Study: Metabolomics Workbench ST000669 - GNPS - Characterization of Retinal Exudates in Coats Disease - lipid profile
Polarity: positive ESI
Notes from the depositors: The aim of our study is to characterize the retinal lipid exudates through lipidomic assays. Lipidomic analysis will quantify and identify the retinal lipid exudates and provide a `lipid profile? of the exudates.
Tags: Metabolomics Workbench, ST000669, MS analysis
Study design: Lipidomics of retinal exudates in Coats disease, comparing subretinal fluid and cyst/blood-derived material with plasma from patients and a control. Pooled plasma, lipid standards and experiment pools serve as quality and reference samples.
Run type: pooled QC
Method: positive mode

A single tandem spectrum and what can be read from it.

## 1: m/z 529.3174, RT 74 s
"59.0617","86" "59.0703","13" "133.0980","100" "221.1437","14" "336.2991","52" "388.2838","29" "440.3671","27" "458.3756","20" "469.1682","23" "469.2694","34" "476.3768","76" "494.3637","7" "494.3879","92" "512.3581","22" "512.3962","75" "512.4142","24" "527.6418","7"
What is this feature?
Unknown.
